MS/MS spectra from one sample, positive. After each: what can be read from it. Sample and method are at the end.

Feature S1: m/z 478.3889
strong (>30%): 102.127 149.024 [C8H5O3+] 242.284 [C16H36N+] 404.352 [C26H46NO2+ loss of C3H6O2]
medium (5-30%): 98.933 108.893 129.962 195.138 [C12H19O2+] 210.148 [C12H20NO2+] 232.035 280.149 308.332 [C21H42N+ loss of C8H10O4] 323.149 413.951 429.794 432.419 434.468 440.113 460.416
Assignment: The ion is C29H52NO4+. Elutes at 2710 s.

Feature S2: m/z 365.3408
strong (>30%): 109.101 [C8H13+] 113.060 [C6H9O2+] 123.117 [C9H15+] 137.132 [C10H17+] 151.148 [C11H19+] 365.339 [precursor]
medium (5-30%): 95.085 [C7H11+] 97.101 [C7H13+] 111.080 [C7H11O+] 111.117 [C8H15+] 123.080 [C8H11O+] 125.132 [C9H17+] 127.075 [C7H11O2+] 137.096 [C9H13O+] 141.091 [C8H13O2+] 149.133 [C11H17+] 151.111 [C10H15O+] 155.107 [C9H15O2+] 165.127 [C11H17O+] 165.163 [C12H21+] 169.122 [C10H17O2+ loss of C14H28] 179.143 [C12H19O+ loss of C12H26O] 179.179 [C13H23+ loss of C11H22O2] 183.138 [C11H19O2+ loss of C13H26] 193.159 [C13H21O+ loss of C11H24O] 193.196 [C14H25+ loss of C10H20O2] 197.153 [C12H21O2+ loss of C12H24] 207.176 207.210 [C15H27+ loss of C9H18O2] 221.190 [C15H25O+ loss of C9H20O] 225.184 [C14H25O2+ loss of C10H20] 235.242 [C17H31+ loss of C7H14O2] 239.202 281.248 [C18H33O2+ loss of C6H12] 319.336 [C23H43+ loss of CH2O2] 347.330 [C24H43O+ loss of H2O]
Assignment: The ion is C24H45O2+. Elutes at 2190 s.

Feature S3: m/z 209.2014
strong (>30%): 209.201 [precursor]
medium (5-30%): 100.112 [C6H14N+ loss of C7H11N] 182.190 [C12H24N+ loss of HCN]
weak (<5%): 128.954 139.123 [C8H15N2+ loss of C5H10] 153.139 [C9H17N2+ loss of C4H8] 166.159 [C11H20N+ loss of C2H5N]
Assignment: Ion C13H25N2+, likely [M+H]+ of C13H24N2; structure open. Elutes at 2370 s.

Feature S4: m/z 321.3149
strong (>30%): 321.314 [precursor]
medium (5-30%): 95.085 [C7H11+] 97.101 [C7H13+] 109.101 [C8H13+] 111.117 [C8H15+] 121.101 [C9H13+] 123.117 [C9H15+ loss of C13H26O] 135.117 [C10H15+ loss of C12H26O] 149.132 [C11H17+ loss of C11H24O] 303.304 [C22H39+ loss of H2O]
weak (<5%): 93.070 [C7H9+] 111.080 113.096 125.133 [C9H17+ loss of C13H24O] 137.133 [C10H17+ loss of C12H24O] 139.111 151.149 [C11H19+ loss of C11H22O] 163.148 [C12H19+ loss of C10H22O] 165.164 [C12H21+ loss of C10H20O] 167.145 177.163 [C13H21+ loss of C9H20O] 191.179 [C14H23+ loss of C8H18O] 205.194 [C15H25+ loss of C7H16O] 207.212 209.189 219.211 [C16H27+ loss of C6H14O] 221.225 223.205 [C15H27O+ loss of C7H14] 247.243 [C18H31+ loss of C4H10O] 275.986 280.899
Assignment: The ion is C22H41O+. Likely class: Fatty Acyls. Elutes at 2601 s.

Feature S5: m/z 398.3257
strong (>30%): 123.117 [C9H15+] 183.174 [C12H23O+] 309.279 [C20H37O2+ loss of C3H7NO2]
medium (5-30%): 91.866 95.085 [C7H11+] 95.869 97.101 [C7H13+] 107.024 109.100 [C8H13+] 111.080 [C7H11O+] 124.886 128.953 137.133 [C10H17+] 156.943 164.022 164.028 276.271 345.836 386.915
Assignment: The ion is C23H44NO4+. Elutes at 1641 s.

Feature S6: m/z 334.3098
strong (>30%): 317.284 [C22H37O+ loss of NH3] 334.310 [precursor]
medium (5-30%): 95.085 [C7H11+] 107.085 [C8H11+] 109.101 [C8H13+] 121.101 [C9H13+] 123.117 [C9H15+] 135.117 [C10H15+ loss of C12H25NO] 137.132 [C10H17+ loss of C12H23NO] 149.132 [C11H17+ loss of C11H23NO] 151.148 [C11H19+ loss of C11H21NO] 163.148 [C12H19+ loss of C10H21NO] 289.290 [C21H37+ loss of CH3NO] 299.273 [C22H35+ loss of H2O + NH3]
weak (<5%): 128.107 133.101 142.123 145.102 [C11H13+ loss of C11H27NO] 147.116 [C11H15+ loss of C11H25NO] 153.129 156.137 165.164 177.164 189.163 [C14H21+ loss of C8H19NO] 210.185 233.190 238.216 247.206 261.222
Assignment: The ion is C22H40NO+. Elutes at 1713 s.

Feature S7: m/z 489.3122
strong (>30%): 377.187 [C21H30O4P+ loss of C8H16]
medium (5-30%): 321.125 [C17H22O4P+ loss of C12H24] 433.250 [C25H38O4P+ loss of C4H8]
weak (<5%): 222.977
Assignment: Ion C29H46O4P+, likely [M+H]+ of C29H45O4P; structure open. Elutes at 1945 s.
Structure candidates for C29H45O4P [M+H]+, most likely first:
  bis(2,4-ditert-butylphenyl) methyl phosphate, COP(=O)(Oc1ccc(C(C)(C)C)cc1C(C)(C)C)Oc1ccc(C(C)(C)C)cc1C(C)(C)C: 20%
  not listed: 80%

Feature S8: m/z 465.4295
strong (>30%): 95.085 [C7H11+] 97.101 [C7H13+] 109.101 [C8H13+] 111.080 [C7H11O+] 123.117 [C9H15+] 137.132 [C10H17+] 151.148 [C11H19+] 447.421 [C30H55O2+ loss of H2O]
medium (5-30%): 107.086 [C8H11+] 111.117 [C8H15+] 121.101 [C9H13+] 125.096 [C8H13O+] 125.133 [C9H17+] 127.112 [C8H15O+] 128.954 135.117 [C10H15+] 137.096 [C9H13O+] 139.112 [C9H15O+] 140.143 149.132 [C11H17+] 151.112 [C10H15O+] 163.148 [C12H19+] 165.163 [C12H21+] 167.142 177.163 [C13H21+] 179.143 [C12H19O+] 179.180 [C13H23+] 191.179 [C14H23+] 193.160 193.197 205.195 [C15H25+] 235.205 [C16H27O+] 429.407
weak (<5%): 165.128 181.157 319.302
Assignment: The ion is C30H57O3+. Elutes at 1915 s.

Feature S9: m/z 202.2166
strong (>30%): 142.158 [C9H20N+ loss of C3H8O] 184.236
medium (5-30%): 109.131 144.035 185.162
weak (<5%): 143.111
Assignment: Ion C12H28NO+, likely [M+H]+ of C12H27NO; structure open. Elutes at 2381 s.

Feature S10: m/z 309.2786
strong (>30%): 183.138 [C11H19O2+ loss of C9H18] 291.268 [C20H35O+ loss of H2O] 309.277 [precursor]
medium (5-30%): 95.085 [C7H11+] 97.101 [C7H13+] 109.101 [C8H13+] 111.117 [C8H15+ loss of C12H22O2] 113.060 [C6H9O2+ loss of C14H28] 123.117 [C9H15+ loss of C11H22O2] 137.132 [C10H17+ loss of C10H20O2] 141.091 [C8H13O2+ loss of C12H24] 151.148 [C11H19+ loss of C9H18O2] 155.107 [C9H15O2+ loss of C11H22] 165.127 [C11H17O+ loss of C9H20O] 165.164 [C12H21+ loss of C8H16O2] 179.143 [C12H19O+ loss of C8H18O] 179.179 [C13H23+ loss of C7H14O2] 193.159 [C13H21O+ loss of C7H16O] 197.154 [C12H21O2+ loss of C8H16] 207.174 [C14H23O+ loss of C6H14O] 221.190 [C15H25O+ loss of C5H12O] 225.184 [C14H25O2+ loss of C6H12] 253.122 263.273 [C19H35+ loss of CH2O2] 273.258 [C20H33+ loss of 2 H2O]
weak (<5%): 123.081 [C8H11O+ loss of C12H26O] 128.953 135.117 [C10H15+ loss of C10H22O2] 137.097 [C9H13O+ loss of C11H24O] 151.111 [C10H15O+ loss of C10H22O] 169.123 [C10H17O2+ loss of C10H20] 189.164 193.195 [C14H25+ loss of C6H12O2] 207.213 211.169 [C13H23O2+ loss of C7H14] 235.205 [C16H27O+ loss of C4H10O]
Assignment: The ion is C20H37O2+. Elutes at 1581 s.

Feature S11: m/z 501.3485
strong (>30%): 389.224 [C23H34O3P+ loss of C8H16] 445.286 [C27H42O3P+ loss of C4H8]
medium (5-30%): 333.161 [C19H26O3P+ loss of C12H24] 501.347 [precursor]
Assignment: Ion C31H50O3P+, likely [M+H]+ of C31H49O3P; structure open. Elutes at 2730 s.

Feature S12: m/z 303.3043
strong (>30%): 303.304 [precursor]
medium (5-30%): 121.101 [C9H13+ loss of C13H26] 135.117 [C10H15+ loss of C12H24] 149.132 [C11H17+ loss of C11H22] 163.148 [C12H19+ loss of C10H20]
weak (<5%): 93.069 [C7H9+] 95.085 [C7H11+] 97.101 [C7H13+] 107.085 [C8H11+ loss of C14H28] 109.101 [C8H13+ loss of C14H26] 111.117 [C8H15+ loss of C14H24] 123.117 [C9H15+ loss of C13H24] 137.132 [C10H17+ loss of C12H22] 151.148 [C11H19+ loss of C11H20] 165.164 [C12H21+ loss of C10H18] 177.164 [C13H21+ loss of C9H18] 179.179 [C13H23+ loss of C9H16] 191.179 [C14H23+ loss of C8H16] 193.195 [C14H25+ loss of C8H14] 205.195 [C15H25+ loss of C7H14] 207.211 [C15H27+ loss of C7H12] 219.211 [C16H27+ loss of C6H12] 221.226 [C16H29+ loss of C6H10] 233.226 [C17H29+ loss of C5H10] 235.242 [C17H31+ loss of C5H8] 247.242 [C18H31+ loss of C4H8] 261.258 [C19H33+ loss of C3H6]
Assignment: The ion is C22H39+. Elutes at 2332 s.

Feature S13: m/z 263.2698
strong (>30%): 132.138 [C7H18NO+ loss of C7H17NO]
weak (<5%): 220.976 222.976
Assignment: The ion is C14H35N2O2+. Elutes at 2540 s.

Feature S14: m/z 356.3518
strong (>30%): 339.326 [C22H43O2+ loss of NH3]
Assignment: The ion is C22H46NO2+. Elutes at 2762 s.

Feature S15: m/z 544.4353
strong (>30%): 121.065 [C8H9O+] 165.091 [C10H13O2+]
medium (5-30%): 147.080 [C10H11O+] 209.117 [C12H17O3+] 233.190 [C16H25O+] 277.216 [C18H29O2+] 303.159 [C18H23O4+]
weak (<5%): 93.070 [C7H9+] 464.084
Assignment: Ion C34H58NO4+, likely [M+NH4]+ of C34H54O4; structure open. Elutes at 2839 s.
Structure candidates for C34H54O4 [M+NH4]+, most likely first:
  CC(C)(C)CC(C)(C)c1ccc(OCCOCCOCCOc2ccc(C(C)(C)CC(C)(C)C)cc2)cc1 (in silico): 17%
  not listed: 83%

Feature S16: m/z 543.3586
strong (>30%): 431.234 [C25H36O4P+ loss of C8H16] 487.297 [C29H44O4P+ loss of C4H8]
medium (5-30%): 375.172 [C21H28O4P+ loss of C12H24] 543.359 [precursor]
Assignment: Ion C33H52O4P+, likely [M+H]+ of C33H51O4P; structure open. Elutes at 2336 s.

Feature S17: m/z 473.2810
strong (>30%): 361.156 [C20H26O4P+ loss of C8H16] 417.219 [C24H34O4P+ loss of C4H8]
medium (5-30%): 305.094 [C16H18O4P+ loss of C12H24] 473.281 [precursor]
weak (<5%): 319.109 363.172
Assignment: Ion C28H42O4P+, likely [M+H]+ of C28H41O4P; structure open. Elutes at 1778 s.
Structure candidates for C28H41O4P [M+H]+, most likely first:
  CC(C)(C)c1cc2c(c(C(C)(C)C)c1)OP(=O)(O)Oc1c-2cc(C(C)(C)C)cc1C(C)(C)C: 31%
  CCCc1cc2c(c(C(C)(C)C)c1)OP(=O)(O)Oc1c(cc(CCC)cc1C(C)(C)C)CC2: 3%
  not listed: 66%

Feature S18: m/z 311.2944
strong (>30%): 95.085 [C7H11+] 109.101 [C8H13+] 123.117 [C9H15+ loss of C11H24O2]
medium (5-30%): 97.101 [C7H13+] 111.117 [C8H15+] 121.102 [C9H13+ loss of C11H26O2] 128.954 135.044 137.132 [C10H17+ loss of C10H22O2] 151.148 [C11H19+ loss of C9H20O2] 161.096 239.237 [C16H31O+ loss of C4H8O] 253.890
weak (<5%): 125.132 149.131 165.165 252.206 255.100 271.908
Assignment: The ion is C20H39O2+. Elutes at 1986 s.

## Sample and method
Sample origin: Homo sapiens
MS platform: LTQ Orbitrap Velos
Material: primary lung fibroblasts
Treatment: mock infection (no virus)
Time: 0 h
Method: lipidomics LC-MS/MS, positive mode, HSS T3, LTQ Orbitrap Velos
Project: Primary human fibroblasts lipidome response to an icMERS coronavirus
